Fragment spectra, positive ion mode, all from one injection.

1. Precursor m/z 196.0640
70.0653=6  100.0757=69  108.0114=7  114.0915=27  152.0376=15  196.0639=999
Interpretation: [M+H]+ of MES (C6H13NO4S); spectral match. O=S(=O)(O)CCN1CCOCC1 No standard was run, so an isomer is possible. Class: Organoheterocyclic compounds / Oxazinanes. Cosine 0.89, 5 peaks. It comes off at 6.5 min. CE 30.
Fragment ions: 70.0653: C4H8N+; 100.0757: C5H10NO+ methylene-morpholinium; 108.0114: C2H6NO2S+ (C4H8O2 lost); 114.0915: C6H12NO+ (*CCN1CCOCC1); 152.0376: C4H10NO3S+ (C2H4O lost); 196.0639: C6H14NO4S+ (precursor)

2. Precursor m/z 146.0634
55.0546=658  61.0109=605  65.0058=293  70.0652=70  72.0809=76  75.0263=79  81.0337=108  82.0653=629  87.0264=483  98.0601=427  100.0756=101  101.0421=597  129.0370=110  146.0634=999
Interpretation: Ion formula C6H12NOS+; adduct and structure open. Likely class: Sulfoxides. Confidence 1.00. It comes off at 6.3 min. CE 30.
Fragment ions: 55.0546: C4H7+ (C2H5NOS lost); 61.0109: C2H5S+ (C4H7NO lost); 65.0058: CH5OS+ (C5H7N lost); 70.0652: C4H8N+ (C2H4OS lost); 72.0809: C4H10N+ (C2H2OS lost); 75.0263: C3H7S+ (C3H5NO lost); 81.0337: C5H5O+ (CH7NS lost); 82.0653: C5H8N+ (CH4OS lost); 87.0264: C4H7S+ (C2H5NO lost); 98.0601: C5H8NO+ (CH4S lost); 100.0756: C5H10NO+ (CH2S lost); 101.0421: C5H9S+ (CH3NO lost); 129.0370: C6H9OS+ (NH3 lost); 146.0634: C6H12NOS+ (precursor)

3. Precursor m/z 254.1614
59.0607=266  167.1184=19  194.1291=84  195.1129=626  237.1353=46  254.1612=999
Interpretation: Ion formula C11H20N5O2+; adduct and structure open. Likely class: Carboxylic acids and derivatives. Confidence 1.00. It comes off at 6.5 min. CE 30.
Fragment ions: 59.0607: C2H7N2+; 194.1291: C10H16N3O+ (CH4N2O lost); 195.1129: C10H15N2O2+ (CH5N3 lost); 237.1353: C11H17N4O2+ (NH3 lost); 254.1612: C11H20N5O2+ (precursor)

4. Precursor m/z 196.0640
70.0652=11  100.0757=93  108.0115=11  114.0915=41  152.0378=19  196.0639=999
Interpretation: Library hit: MES; C6H13NO4S; [M+H]+; O=S(=O)(O)CCN1CCOCC1. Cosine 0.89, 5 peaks. It comes off at 6.6 min. CE 30.
Fragment ions: 70.0652: C4H8N+; 100.0757: C5H10NO+ methylene-morpholinium; 108.0115: C2H6NO2S+ (C4H8O2 lost); 114.0915: C6H12NO+ (*CCN1CCOCC1); 152.0378: C4H10NO3S+ (C2H4O lost); 196.0639: C6H14NO4S+ (precursor)

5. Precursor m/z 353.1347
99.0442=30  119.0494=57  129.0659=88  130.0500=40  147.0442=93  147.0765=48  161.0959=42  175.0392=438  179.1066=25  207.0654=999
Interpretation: Ion C16H21N2O7+, likely [M+H]+ of C16H20N2O7; structure open. Likely class: Carboxylic acids and derivatives. Confidence 1.00. It comes off at 6.6 min. CE 30.
Structure candidates for C16H20N2O7 [M+H]+, most likely first: COc1cc(C=CC(=O)NC(CCC(N)=O)C(=O)O)cc(OC)c1O (in silico), p=0.22; something else, p=0.78
Fragment ions: 119.0494: C8H7O+; 129.0659: C5H9N2O2+; 147.0442: C9H7O2+; 147.0765: C5H11N2O3+; 161.0959: C11H13O+; 175.0392: C10H7O3+; 207.0654: C11H11O4+

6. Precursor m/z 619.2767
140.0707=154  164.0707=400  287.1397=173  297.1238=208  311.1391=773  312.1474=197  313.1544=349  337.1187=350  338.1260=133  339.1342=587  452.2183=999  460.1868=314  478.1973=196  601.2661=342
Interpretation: Ion C33H39N4O8+, likely [M+H]+ of C33H38N4O8; structure open. Likely class: Tetrapyrroles and derivatives. Confidence 0.98. It comes off at 6.4 min. CE 30.
Structure candidates for C33H38N4O8 [M+H]+, most likely first: C=CC1=C(C)C(Cc2[nH]c(C3c4[nH]c(CC5NC(=O)C(C)=C5CCO)c(C)c4C(=O)C3C(=O)O)c(CCC(=O)O)c2C)NC1=O (in silico), p=0.17; something else, p=0.83
Fragment ions: 140.0707: C7H10NO2+; 164.0707: C9H10NO2+; 287.1397: C16H19N2O3+; 297.1238: C17H17N2O3+; 311.1391: C18H19N2O3+; 312.1474: C18H20N2O3+•; 313.1544: C18H21N2O3+; 337.1187: C19H17N2O4+; 338.1260: C19H18N2O4+•; 339.1342: C19H19N2O4+; 452.2183: C25H30N3O5+; 460.1868: C26H26N3O5+; 478.1973: C26H28N3O6+; 601.2661: C33H37N4O7+ (H2O lost)

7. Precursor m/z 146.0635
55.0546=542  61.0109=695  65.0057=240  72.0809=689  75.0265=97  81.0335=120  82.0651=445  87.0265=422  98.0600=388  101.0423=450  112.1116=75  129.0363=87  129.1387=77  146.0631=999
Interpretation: Ion formula C6H12NOS+; adduct and structure open. Likely class: Sulfoxides. Confidence 1.00. It comes off at 6.4 min. CE 30.
Fragment ions: 55.0546: C4H7+ (C2H5NOS lost); 61.0109: C2H5S+ (C4H7NO lost); 65.0057: CH5OS+ (C5H7N lost); 72.0809: C4H10N+ (C2H2OS lost); 75.0265: C3H7S+ (C3H5NO lost); 81.0335: C5H5O+ (CH7NS lost); 82.0651: C5H8N+ (CH4OS lost); 87.0265: C4H7S+ (C2H5NO lost); 98.0600: C5H8NO+ (CH4S lost); 101.0423: C5H9S+ (CH3NO lost); 129.0363: C6H9OS+ (NH3 lost); 146.0631: C6H12NOS+ (precursor)

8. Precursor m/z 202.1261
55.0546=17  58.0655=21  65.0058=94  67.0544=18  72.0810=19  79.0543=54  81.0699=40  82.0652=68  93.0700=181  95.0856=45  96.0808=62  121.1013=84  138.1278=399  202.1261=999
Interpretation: C10H19NOS, seen as [M+H]+. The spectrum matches 9-methanesulfinylnonanenitrile, CS(=O)CCCCCCCCC#N (MSI level 2). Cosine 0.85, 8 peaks. It comes off at 6.6 min. CE 30.
Fragment ions: 79.0543: C6H7+; 81.0699: C6H9+; 82.0652: C5H8N+ (*CCCCC#N); 93.0700: C7H9+; 95.0856: C7H11+; 96.0808: C6H10N+ (*CCCCCC#N); 121.1013: C9H13+ (CH7NOS lost); 138.1278: C9H16N+ (*CCCCCCCCC#N); 202.1261: C10H20NOS+ (precursor)

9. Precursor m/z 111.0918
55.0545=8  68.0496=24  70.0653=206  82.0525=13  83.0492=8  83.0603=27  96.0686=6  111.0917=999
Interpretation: Ion formula C6H11N2+; adduct and structure open. Confidence 1.00. It comes off at 6.6 min. CE 30.
Fragment ions: 68.0496: C4H6N+ (C2H5N lost); 70.0653: C4H8N+ (C2H3N lost); 83.0603: C4H7N2+ (C2H4 lost); 111.0917: C6H11N2+ (precursor)

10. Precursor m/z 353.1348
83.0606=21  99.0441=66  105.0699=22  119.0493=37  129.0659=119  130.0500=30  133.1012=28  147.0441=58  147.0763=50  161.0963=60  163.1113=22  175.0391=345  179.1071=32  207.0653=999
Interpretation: Ion C16H21N2O7+, likely [M+H]+ of C16H20N2O7; structure open. Confidence 0.99. It comes off at 6.5 min. CE 30.
Structure candidates for C16H20N2O7 [M+H]+, most likely first: COc1cc(C=CC(=O)NC(CCC(N)=O)C(=O)O)cc(OC)c1O (in silico), p=0.22; something else, p=0.78
Fragment ions: 99.0441: C5H7O2+; 129.0659: C5H9N2O2+; 147.0441: C9H7O2+; 147.0763: C5H11N2O3+; 161.0963: C11H13O+; 175.0391: C10H7O3+; 207.0653: C11H11O4+

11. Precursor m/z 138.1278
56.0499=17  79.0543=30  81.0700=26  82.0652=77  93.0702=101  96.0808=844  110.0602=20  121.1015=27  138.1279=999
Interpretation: Ion formula C9H16N+; adduct and structure open. May be an in-source fragment. Confidence 1.00. It comes off at 6.6 min. CE 30.
Fragment ions: 82.0652: C5H8N+ (C4H8 lost); 93.0702: C7H9+ (C2H7N lost); 96.0808: C6H10N+ (C3H6 lost); 138.1279: C9H16N+ (precursor)

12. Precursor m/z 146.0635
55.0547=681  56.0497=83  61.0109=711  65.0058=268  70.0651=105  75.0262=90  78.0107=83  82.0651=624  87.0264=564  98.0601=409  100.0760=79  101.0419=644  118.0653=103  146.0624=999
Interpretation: Ion formula C6H12NOS+; adduct and structure open. Likely class: Sulfoxides. Confidence 1.00. It comes off at 6.6 min. CE 30.
Fragment ions: 55.0547: C4H7+ (C2H5NOS lost); 56.0497: C3H6N+ (C3H6OS lost); 61.0109: C2H5S+ (C4H7NO lost); 65.0058: CH5OS+ (C5H7N lost); 70.0651: C4H8N+ (C2H4OS lost); 75.0262: C3H7S+ (C3H5NO lost); 82.0651: C5H8N+ (CH4OS lost); 87.0264: C4H7S+ (C2H5NO lost); 98.0601: C5H8NO+ (CH4S lost); 100.0760: C5H10NO+ (CH2S lost); 101.0419: C5H9S+ (CH3NO lost); 146.0624: C6H12NOS+ (precursor)

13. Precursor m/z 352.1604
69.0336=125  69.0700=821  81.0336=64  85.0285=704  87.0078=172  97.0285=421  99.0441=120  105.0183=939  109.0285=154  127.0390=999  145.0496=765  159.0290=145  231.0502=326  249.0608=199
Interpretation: Ion C14H26NO9+, likely [M+NH4]+ of C14H22O9; structure open. Confidence 0.99. It comes off at 6.4 min. CE 30.
Structure candidates for C14H22O9 [M+NH4]+, most likely first: CC(C)=CCOC1OC(COC(=O)CC(=O)O)C(O)C(O)C1O (in silico), p=0.10; C=CC(C)(C)OC1OC(COC(=O)CC(=O)O)C(O)C(O)C1O (in silico), p=0.04; something else, p=0.86
Fragment ions: 69.0336: C4H5O+; 69.0700: C5H9+; 81.0336: C5H5O+; 85.0285: C4H5O2+; 87.0078: C3H3O3+; 97.0285: C5H5O2+; 99.0441: C5H7O2+; 105.0183: C3H5O4+; 109.0285: C6H5O2+; 127.0390: C6H7O3+; 145.0496: C6H9O4+; 159.0290: C6H7O5+; 249.0608: C9H13O8+

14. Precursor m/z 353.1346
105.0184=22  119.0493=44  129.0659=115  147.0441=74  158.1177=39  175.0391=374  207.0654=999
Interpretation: Ion C16H21N2O7+, likely [M+H]+ of C16H20N2O7; structure open. Likely class: Carboxylic acids and derivatives. Confidence 1.00. It comes off at 6.4 min. CE 30.
Structure candidates for C16H20N2O7 [M+H]+, most likely first: COc1cc(C=CC(=O)NC(CCC(N)=O)C(=O)O)cc(OC)c1O (in silico), p=0.22; something else, p=0.78
Fragment ions: 119.0493: C8H7O+; 129.0659: C5H9N2O2+; 147.0441: C9H7O2+; 175.0391: C10H7O3+; 207.0654: C11H11O4+

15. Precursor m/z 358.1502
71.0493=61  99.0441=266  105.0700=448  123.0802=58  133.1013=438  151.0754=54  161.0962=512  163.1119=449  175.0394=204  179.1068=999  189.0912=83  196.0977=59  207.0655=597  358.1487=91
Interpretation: Ion C16H24NO8+, likely [M+NH4]+ of C16H20O8; structure open. Confidence 0.97. It comes off at 6.6 min. CE 30.
Fragment ions: 71.0493: C4H7O+; 99.0441: C5H7O2+; 105.0700: C8H9+; 123.0802: C8H11O+; 133.1013: C10H13+; 151.0754: C9H11O2+; 161.0962: C11H13O+; 163.1119: C11H15O+; 175.0394: C10H7O3+; 179.1068: C11H15O2+; 189.0912: C12H13O2+; 196.0977: C10H14NO3+; 207.0655: C11H11O4+; 358.1487: C16H24NO8+ (precursor)

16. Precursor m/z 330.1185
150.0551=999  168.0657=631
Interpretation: Ion C14H20NO8+, likely [M+H]+ of C14H19NO8; structure open. Confidence 0.96. It comes off at 6.4 min. CE 30.
Fragment ions: 150.0551: C8H8NO2+; 168.0657: C8H10NO3+

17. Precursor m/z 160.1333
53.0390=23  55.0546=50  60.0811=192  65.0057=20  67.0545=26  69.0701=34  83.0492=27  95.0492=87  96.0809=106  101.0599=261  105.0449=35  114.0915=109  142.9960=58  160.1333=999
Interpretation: Ion formula C8H18NO2+; adduct and structure open. Confidence 1.00. It comes off at 6.5 min. CE 30.
Fragment ions: 53.0390: C4H5+; 55.0546: C4H7+; 60.0811: C3H10N+; 67.0545: C5H7+ (C3H11NO2 lost); 69.0701: C5H9+ (C3H9NO2 lost); 83.0492: C5H7O+ (C3H11NO lost); 96.0809: C6H10N+ (C2H8O2 lost); 101.0599: C5H9O2+ (C3H9N lost); 114.0915: C6H12NO+ (C2H6O lost); 160.1333: C8H18NO2+ (precursor)

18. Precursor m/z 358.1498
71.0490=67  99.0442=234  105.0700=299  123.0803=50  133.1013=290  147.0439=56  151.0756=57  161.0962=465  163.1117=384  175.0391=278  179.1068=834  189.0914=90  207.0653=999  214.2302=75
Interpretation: Ion C16H24NO8+, likely [M+NH4]+ of C16H20O8; structure open. Confidence 0.97. It comes off at 6.6 min. CE 30.
Fragment ions: 71.0490: C4H7O+; 99.0442: C5H7O2+; 105.0700: C8H9+; 123.0803: C8H11O+; 133.1013: C10H13+; 147.0439: C9H7O2+; 151.0756: C9H11O2+; 161.0962: C11H13O+; 163.1117: C11H15O+; 175.0391: C10H7O3+; 179.1068: C11H15O2+; 189.0914: C12H13O2+; 207.0653: C11H11O4+

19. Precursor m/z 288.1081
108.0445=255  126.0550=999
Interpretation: Ion C12H18NO7+, likely [M+H]+ of C12H17NO7; structure open. Confidence 0.99. It comes off at 6.5 min. CE 30.
Fragment ions: 108.0445: C6H6NO+; 126.0550: C6H8NO2+

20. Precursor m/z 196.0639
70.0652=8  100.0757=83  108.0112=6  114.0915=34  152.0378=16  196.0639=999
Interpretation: Putatively MES (C6H13NO4S, [M+H]+): O=S(=O)(O)CCN1CCOCC1. (Organoheterocyclic compounds / Oxazinanes). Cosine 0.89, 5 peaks. It comes off at 6.3 min. CE 30.
Fragment ions: 70.0652: C4H8N+; 100.0757: C5H10NO+ methylene-morpholinium; 108.0112: C2H6NO2S+ (C4H8O2 lost); 114.0915: C6H12NO+ (*CCN1CCOCC1); 152.0378: C4H10NO3S+ (C2H4O lost); 196.0639: C6H14NO4S+ (precursor)

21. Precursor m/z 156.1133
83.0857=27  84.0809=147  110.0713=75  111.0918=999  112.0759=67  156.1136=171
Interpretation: Ion formula C7H14N3O+; adduct and structure open. Likely class: Carboxylic acids and derivatives. Confidence 0.98. It comes off at 6.5 min. CE 30.
Fragment ions: 84.0809: C5H10N+ (C2H4N2O lost); 110.0713: C5H8N3+ (C2H6O lost); 111.0918: C6H11N2+ (CH3NO lost); 112.0759: C6H10NO+ (CH4N2 lost); 156.1136: C7H14N3O+ (precursor)

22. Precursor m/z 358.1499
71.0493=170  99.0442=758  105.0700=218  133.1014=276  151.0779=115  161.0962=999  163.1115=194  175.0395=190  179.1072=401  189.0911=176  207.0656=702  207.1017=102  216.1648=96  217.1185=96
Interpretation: Ion C16H24NO8+, likely [M+NH4]+ of C16H20O8; structure open. Confidence 0.97. It comes off at 6.5 min. CE 30.
Fragment ions: 71.0493: C4H7O+; 99.0442: C5H7O2+; 105.0700: C8H9+; 133.1014: C10H13+; 161.0962: C11H13O+; 163.1115: C11H15O+; 175.0395: C10H7O3+; 179.1072: C11H15O2+; 189.0911: C12H13O2+; 207.0656: C11H11O4+; 207.1017: C12H15O3+

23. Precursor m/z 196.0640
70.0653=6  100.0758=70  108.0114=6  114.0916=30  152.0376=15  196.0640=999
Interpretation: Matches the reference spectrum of MES. Formula C6H13NO4S, ion [M+H]+, structure O=S(=O)(O)CCN1CCOCC1. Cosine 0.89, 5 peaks. It comes off at 6.5 min. CE 30.
Fragment ions: 70.0653: C4H8N+; 100.0758: C5H10NO+ methylene-morpholinium; 108.0114: C2H6NO2S+ (C4H8O2 lost); 114.0916: C6H12NO+ (*CCN1CCOCC1); 152.0376: C4H10NO3S+ (C2H4O lost); 196.0640: C6H14NO4S+ (precursor)

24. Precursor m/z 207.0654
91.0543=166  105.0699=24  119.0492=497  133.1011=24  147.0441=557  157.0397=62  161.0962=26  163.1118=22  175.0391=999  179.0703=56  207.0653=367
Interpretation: Ion formula C11H11O4+; adduct and structure open. Likely class: Cinnamic acids and derivatives. Confidence 1.00. It comes off at 6.6 min. CE 30.
Fragment ions: 91.0543: C7H7+; 119.0492: C8H7O+ (C3H4O3 lost); 147.0441: C9H7O2+ (C2H4O2 lost); 175.0391: C10H7O3+ (CH4O lost); 179.0703: C10H11O3+ (CO lost); 207.0653: C11H11O4+ (precursor)

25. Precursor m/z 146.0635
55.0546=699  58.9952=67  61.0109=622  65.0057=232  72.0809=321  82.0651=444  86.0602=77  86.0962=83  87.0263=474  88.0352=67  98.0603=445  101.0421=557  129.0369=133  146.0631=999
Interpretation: Ion formula C6H12NOS+; adduct and structure open. Likely class: Sulfoxides. Confidence 1.00. It comes off at 6.4 min. CE 30.
Fragment ions: 55.0546: C4H7+ (C2H5NOS lost); 58.9952: C2H3S+ (C4H9NO lost); 61.0109: C2H5S+ (C4H7NO lost); 65.0057: CH5OS+ (C5H7N lost); 72.0809: C4H10N+ (C2H2OS lost); 82.0651: C5H8N+ (CH4OS lost); 86.0602: C4H8NO+ (C2H4S lost); 86.0962: C5H12N+ (COS lost); 87.0263: C4H7S+ (C2H5NO lost); 98.0603: C5H8NO+ (CH4S lost); 101.0421: C5H9S+ (CH3NO lost); 129.0369: C6H9OS+ (NH3 lost); 146.0631: C6H12NOS+ (precursor)

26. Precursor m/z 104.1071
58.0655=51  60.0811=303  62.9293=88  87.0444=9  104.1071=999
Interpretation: C5H14NO, seen as [M]+; assigned to Choline, C[N+](C)(C)CCO. Likely class: Organonitrogen compounds. Confidence 0.91. It comes off at 6.5 min. CE 30.
Structure candidates for C5H14NO [M]+, most likely first: Choline, C[N+](C)(C)CCO, p=0.91; something else, p=0.09
Fragment ions: 58.0655: C3H8N+ dimethyliminium; 60.0811: C3H10N+ protonated trimethylamine; 104.1071: C5H14NO+ (precursor)

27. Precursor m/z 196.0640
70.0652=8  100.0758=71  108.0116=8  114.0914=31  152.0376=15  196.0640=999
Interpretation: Putatively MES (C6H13NO4S, [M+H]+): N1(CCS(=O)(=O)O)CCOCC1. Class: Organoheterocyclic compounds > Oxazinanes. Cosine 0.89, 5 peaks. It comes off at 6.4 min. CE 30.
Fragment ions: 70.0652: C4H8N+; 100.0758: C5H10NO+ methylene-morpholinium; 108.0116: C2H6NO2S+ (C4H8O2 lost); 114.0914: C6H12NO+ (*CCN1CCOCC1); 152.0376: C4H10NO3S+ (C2H4O lost); 196.0640: C6H14NO4S+ (precursor)

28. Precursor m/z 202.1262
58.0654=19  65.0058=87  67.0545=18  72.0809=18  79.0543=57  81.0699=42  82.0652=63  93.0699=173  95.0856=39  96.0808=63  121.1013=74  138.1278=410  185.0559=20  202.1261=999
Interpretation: Tentative: 9-methanesulfinylnonanenitrile (C10H19NOS, [M+H]+), CS(=O)CCCCCCCCC#N, or a close isomer. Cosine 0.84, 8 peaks. It comes off at 6.6 min. CE 30.
Fragment ions: 79.0543: C6H7+; 81.0699: C6H9+; 82.0652: C5H8N+; 93.0699: C7H9+; 95.0856: C7H11+; 96.0808: C6H10N+; 121.1013: C9H13+ (CH7NOS lost); 138.1278: C9H16N+ (CH4OS lost); 202.1261: C10H20NOS+ (precursor)

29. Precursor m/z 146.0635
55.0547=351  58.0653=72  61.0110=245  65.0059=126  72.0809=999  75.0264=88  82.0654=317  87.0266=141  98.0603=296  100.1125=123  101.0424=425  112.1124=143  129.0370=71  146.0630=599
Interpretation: Ion formula C6H12NOS+; adduct and structure open. Likely class: Sulfoxides. Confidence 1.00. It comes off at 6.5 min. CE 30.
Fragment ions: 55.0547: C4H7+ (C2H5NOS lost); 58.0653: C3H8N+ (C3H4OS lost); 61.0110: C2H5S+ (C4H7NO lost); 65.0059: CH5OS+ (C5H7N lost); 72.0809: C4H10N+ (C2H2OS lost); 75.0264: C3H7S+ (C3H5NO lost); 82.0654: C5H8N+ (CH4OS lost); 87.0266: C4H7S+ (C2H5NO lost); 98.0603: C5H8NO+ (CH4S lost); 101.0424: C5H9S+ (CH3NO lost); 129.0370: C6H9OS+ (NH3 lost); 146.0630: C6H12NOS+ (precursor)

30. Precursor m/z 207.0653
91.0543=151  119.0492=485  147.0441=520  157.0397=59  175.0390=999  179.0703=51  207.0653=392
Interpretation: Ion formula C11H11O4+; adduct and structure open. Likely class: Cinnamic acids and derivatives. Confidence 1.00. It comes off at 6.5 min. CE 30.
Fragment ions: 91.0543: C7H7+; 119.0492: C8H7O+ (C3H4O3 lost); 147.0441: C9H7O2+ (C2H4O2 lost); 175.0390: C10H7O3+ (CH4O lost); 179.0703: C10H11O3+ (CO lost); 207.0653: C11H11O4+ (precursor)

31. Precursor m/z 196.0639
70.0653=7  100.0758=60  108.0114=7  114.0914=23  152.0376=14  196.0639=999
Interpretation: Level 2: MES | C6H13NO4S | [M+H]+ | C(CN1CCOCC1)S(=O)(=O)O. Class: Oxazinanes. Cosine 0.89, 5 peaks. It comes off at 6.6 min. CE 30.
Fragment ions: 70.0653: C4H8N+; 100.0758: C5H10NO+ methylene-morpholinium; 108.0114: C2H6NO2S+ (C4H8O2 lost); 114.0914: C6H12NO+ (*CCN1CCOCC1); 152.0376: C4H10NO3S+ (C2H4O lost); 196.0639: C6H14NO4S+ (precursor)

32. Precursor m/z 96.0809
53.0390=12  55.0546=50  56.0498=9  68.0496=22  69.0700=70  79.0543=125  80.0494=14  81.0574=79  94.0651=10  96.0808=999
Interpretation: Ion formula C6H10N+; adduct and structure open. May be an in-source fragment. Confidence 1.00. It comes off at 6.6 min. CE 30.
Fragment ions: 53.0390: C4H5+ (C2H5N lost); 55.0546: C4H7+ (C2H3N lost); 56.0498: C3H6N+ (C3H4 lost); 68.0496: C4H6N+ (C2H4 lost); 69.0700: C5H9+ (HCN lost); 79.0543: C6H7+ (NH3 lost); 80.0494: C5H6N+ (CH4 lost); 96.0808: C6H10N+ (precursor)

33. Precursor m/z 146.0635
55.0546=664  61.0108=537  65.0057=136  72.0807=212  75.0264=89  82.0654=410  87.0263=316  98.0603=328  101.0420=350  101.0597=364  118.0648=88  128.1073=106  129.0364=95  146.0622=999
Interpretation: Ion formula C6H12NOS+; adduct and structure open. Likely class: Sulfoxides. Confidence 0.98. It comes off at 6.6 min. CE 30.
Fragment ions: 55.0546: C4H7+ (C2H5NOS lost); 61.0108: C2H5S+ (C4H7NO lost); 65.0057: CH5OS+ (C5H7N lost); 72.0807: C4H10N+ (C2H2OS lost); 75.0264: C3H7S+ (C3H5NO lost); 82.0654: C5H8N+ (CH4OS lost); 87.0263: C4H7S+ (C2H5NO lost); 98.0603: C5H8NO+ (CH4S lost); 101.0420: C5H9S+ (CH3NO lost); 129.0364: C6H9OS+ (NH3 lost); 146.0622: C6H12NOS+ (precursor)

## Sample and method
Organism or sample type: Arabidopsis thaliana
Mass spectrometer: Thermo Q Exactive HF hybrid Orbitrap
Material: plant tissue
Method: HILIC amide, positive mode
Study: Arabidopsis Nit1 knockout metabolomics
Repository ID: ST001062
